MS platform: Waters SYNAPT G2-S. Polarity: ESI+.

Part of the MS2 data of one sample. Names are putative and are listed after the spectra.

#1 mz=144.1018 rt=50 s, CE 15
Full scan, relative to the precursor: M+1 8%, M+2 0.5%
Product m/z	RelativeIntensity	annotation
144.1015	100	C7H14NO2+ precursor
130.0516	8
101.0898	17
98.0974	11	C6H12N+
86.0611	29	C4H8NO+
84.0812	34	C5H10N+
#2 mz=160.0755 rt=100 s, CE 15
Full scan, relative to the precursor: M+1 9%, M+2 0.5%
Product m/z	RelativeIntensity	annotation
160.0752	88	C10H10NO+ precursor
158.0581	8
142.0640	22
140.0473	9
133.0532	11	C8H7NO+•
132.0808	11	C9H10N+
131.0727	8
117.0587	33	C8H7N+•
117.0546	11
116.0617	8
116.0479	11
115.0544	100	C9H7+
105.0677	8
89.0391	9	C7H5+
#3 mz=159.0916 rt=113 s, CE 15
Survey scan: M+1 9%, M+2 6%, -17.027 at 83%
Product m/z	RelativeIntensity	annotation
146.0802	15
143.0714	20
142.0642	32	C10H8N+
141.0546	11
132.0793	31
131.0704	18
130.0662	43	C9H8N+
130.0620	41
117.0576	99	C8H7N+•
116.0688	17
116.0492	28	C8H6N+
115.0544	100	C9H7+
89.1075	10
89.0394	28	C7H5+
#4 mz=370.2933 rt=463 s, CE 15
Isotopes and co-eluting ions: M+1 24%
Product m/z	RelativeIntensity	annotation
370.2930	100	C21H40NO4+ precursor
333.3782	9
288.8125	10
288.2920	10	C17H38NO2+
268.2618	11
265.8655	14
210.8482	14
209.1148	12
189.0463	11
124.0459	10
117.8582	17
107.0868	9	C8H11+
99.9713	12
85.0281	17	C4H5O2+

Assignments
1 (144.1018): Composition C7H14NO2+; not identified further. Confidence 0.98.
2 (160.0755): Composition C10H10NO+; not identified further. May be an in-source fragment.
3 (159.0916): Likely formula C10H10N2 ([M+H]+, ion C10H11N2+). Likely class: Indoles and derivatives.
Structure candidates for C10H10N2 [M+H]+, most likely first: 1,2,3,4-tetrahydropyrrolo[2,3-b]indole, c1ccc2c3c([nH]c2c1)NCC3 (39%); 3-(aziridin-2-yl)-1H-indole, c1ccc2c(C3CN3)c[nH]c2c1 (10%); 2-(1H-indol-3-yl)ethanimine, N=CCc1c[nH]c2ccccc12 (6%); something else (45%)
4 (370.2933): [M+H]+ of CAR 14:1, C21H39NO4 (rule-based lipid annotation). Double-bond position and branching are not determined.
